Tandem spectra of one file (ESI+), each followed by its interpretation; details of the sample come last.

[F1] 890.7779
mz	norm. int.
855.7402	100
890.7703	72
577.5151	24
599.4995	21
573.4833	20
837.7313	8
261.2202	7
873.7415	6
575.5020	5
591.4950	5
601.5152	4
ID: Unknown. Retention 9.3 min.

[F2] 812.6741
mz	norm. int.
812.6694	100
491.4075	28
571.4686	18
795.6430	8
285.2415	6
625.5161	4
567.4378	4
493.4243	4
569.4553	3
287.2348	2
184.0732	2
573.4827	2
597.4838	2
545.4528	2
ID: [M+NH4]+ of TG 48:6, C51H86O6 (rule-based lipid annotation). Retention 9.3 min.
Peaks: 812.6694 C51H90NO6+ (precursor); 795.6430 C51H87O6+; 625.5161 C41H69O4+; 597.4838 C39H65O4+; 571.4686 C37H63O4+; 569.4553 C37H61O4+; 567.4378 C37H59O4+; 545.4528 C35H61O4+; 493.4243 C31H57O4+; 491.4075 C31H55O4+; 287.2348 C20H31O+; 285.2415 C17H33O3+

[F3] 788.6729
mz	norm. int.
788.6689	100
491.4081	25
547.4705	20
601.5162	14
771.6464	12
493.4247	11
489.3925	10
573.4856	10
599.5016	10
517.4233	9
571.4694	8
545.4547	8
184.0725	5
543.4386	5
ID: triacylglycerol; TG 46:4; C49H86O6; [M+NH4]+. Sum composition; the individual chains are not resolved. Retention 9.4 min.
Peaks: 788.6689 C49H90NO6+ (precursor); 771.6464 C49H87O6+; 601.5162 C39H69O4+; 599.5016 C39H67O4+; 573.4856 C37H65O4+; 571.4694 C37H63O4+; 547.4705 C35H63O4+; 545.4547 C35H61O4+; 543.4386 C35H59O4+; 517.4233 C33H57O4+; 493.4247 C31H57O4+; 491.4081 C31H55O4+; 489.3925 C31H53O4+

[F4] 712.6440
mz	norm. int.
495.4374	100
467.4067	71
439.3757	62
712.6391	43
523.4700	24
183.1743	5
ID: triacylglycerol; TG 40:0; C43H82O6; [M+NH4]+. Retention 9.4 min.
Peaks: 712.6391 C43H86NO6+ (precursor); 523.4700 C33H63O4+; 495.4374 C31H59O4+; 467.4067 C29H55O4+; 439.3757 C27H51O4+; 183.1743 C12H23O+

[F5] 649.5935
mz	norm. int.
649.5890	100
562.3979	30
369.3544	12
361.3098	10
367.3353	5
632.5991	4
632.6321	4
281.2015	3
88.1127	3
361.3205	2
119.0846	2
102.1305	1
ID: No confident match or formula. Retention 9.4 min.

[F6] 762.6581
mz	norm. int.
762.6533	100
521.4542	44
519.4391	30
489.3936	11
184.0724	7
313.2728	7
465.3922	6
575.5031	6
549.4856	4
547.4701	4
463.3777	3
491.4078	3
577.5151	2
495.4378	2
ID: Lipid: TG 44:3 (C47H84O6, [M+NH4]+). Retention 9.5 min.
Peaks: 762.6533 C47H88NO6+ (precursor); 577.5151 C37H69O4+; 575.5031 C37H67O4+; 549.4856 C35H65O4+; 547.4701 C35H63O4+; 521.4542 C33H61O4+; 519.4391 C33H59O4+; 495.4378 C31H59O4+; 491.4078 C31H55O4+; 489.3936 C31H53O4+; 465.3922 C29H53O4+; 463.3777 C29H51O4+; 313.2728 C19H37O3+

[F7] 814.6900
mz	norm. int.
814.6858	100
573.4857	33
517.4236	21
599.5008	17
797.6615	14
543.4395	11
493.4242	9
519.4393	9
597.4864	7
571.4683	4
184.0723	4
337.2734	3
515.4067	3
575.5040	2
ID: Lipid: TG 48:5 (C51H88O6, [M+NH4]+). Retention 9.5 min.
Peaks: 814.6858 C51H92NO6+ (precursor); 797.6615 C51H89O6+; 599.5008 C39H67O4+; 597.4864 C39H65O4+; 575.5040 C37H67O4+; 573.4857 C37H65O4+; 571.4683 C37H63O4+; 543.4395 C35H59O4+; 519.4393 C33H59O4+; 517.4236 C33H57O4+; 515.4067 C33H55O4+; 493.4242 C31H57O4+; 337.2734 C21H37O3+

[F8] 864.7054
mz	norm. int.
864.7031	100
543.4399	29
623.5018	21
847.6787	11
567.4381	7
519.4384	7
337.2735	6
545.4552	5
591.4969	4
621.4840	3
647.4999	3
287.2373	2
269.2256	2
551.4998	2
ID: Level 3: TG 52:8 | C55H90O6 | [M+NH4]+. Retention 9.5 min.
Peaks: 864.7031 C55H94NO6+ (precursor); 847.6787 C55H91O6+; 647.4999 C43H67O4+; 623.5018 C41H67O4+; 621.4840 C41H65O4+; 591.4969 C37H67O5+; 567.4381 C37H59O4+; 551.4998 C35H67O4+; 545.4552 C35H61O4+; 543.4399 C35H59O4+; 519.4384 C33H59O4+; 337.2735 C21H37O3+; 287.2373 C20H31O+; 269.2256 C20H29+

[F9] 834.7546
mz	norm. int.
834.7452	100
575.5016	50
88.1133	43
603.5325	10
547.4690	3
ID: No annotation. Retention 9.5 min.

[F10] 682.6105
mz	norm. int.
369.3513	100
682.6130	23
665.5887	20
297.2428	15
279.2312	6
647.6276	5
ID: Lipid CE 18:2;O (C45H76O3, [M+NH4]+); chains and positions are not fixed. Retention 9.6 min.
Peaks: 682.6130 C45H80NO3+ (precursor); 665.5887 C45H77O3+; 369.3513 C27H45+; 297.2428 C18H33O3+; 279.2312 C18H31O2+

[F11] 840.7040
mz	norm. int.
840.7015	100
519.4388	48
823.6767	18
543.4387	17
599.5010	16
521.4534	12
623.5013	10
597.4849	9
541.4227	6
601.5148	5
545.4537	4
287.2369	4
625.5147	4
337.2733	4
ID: triacylglycerol; TG 50:6; C53H90O6; [M+NH4]+. Sum composition; the individual chains are not resolved. Retention 9.6 min.
Peaks: 840.7015 C53H94NO6+ (precursor); 823.6767 C53H91O6+; 625.5147 C41H69O4+; 623.5013 C41H67O4+; 601.5148 C39H69O4+; 599.5010 C39H67O4+; 597.4849 C39H65O4+; 545.4537 C35H61O4+; 543.4387 C35H59O4+; 541.4227 C35H57O4+; 521.4534 C33H61O4+; 519.4388 C33H59O4+; 337.2733 C21H37O3+; 287.2369 C20H31O+

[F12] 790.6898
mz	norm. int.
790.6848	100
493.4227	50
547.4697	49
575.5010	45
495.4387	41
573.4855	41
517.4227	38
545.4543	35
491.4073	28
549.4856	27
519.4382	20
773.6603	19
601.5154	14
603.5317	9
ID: Lipid: TG 46:3 (C49H88O6, [M+NH4]+). Sum composition; the individual chains are not resolved. Retention 9.6 min.
Peaks: 790.6848 C49H92NO6+ (precursor); 773.6603 C49H89O6+; 603.5317 C39H71O4+; 601.5154 C39H69O4+; 575.5010 C37H67O4+; 573.4855 C37H65O4+; 549.4856 C35H65O4+; 547.4697 C35H63O4+; 545.4543 C35H61O4+; 519.4382 C33H59O4+; 517.4227 C33H57O4+; 495.4387 C31H59O4+; 493.4227 C31H57O4+; 491.4073 C31H55O4+

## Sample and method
Organism: Homo sapiens
Study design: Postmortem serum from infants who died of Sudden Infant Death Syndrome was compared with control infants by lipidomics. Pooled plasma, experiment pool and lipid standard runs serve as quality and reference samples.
Method: positive mode
Clinical group: Sudden Infant Death Syndrome
Material: postmortem serum
Title: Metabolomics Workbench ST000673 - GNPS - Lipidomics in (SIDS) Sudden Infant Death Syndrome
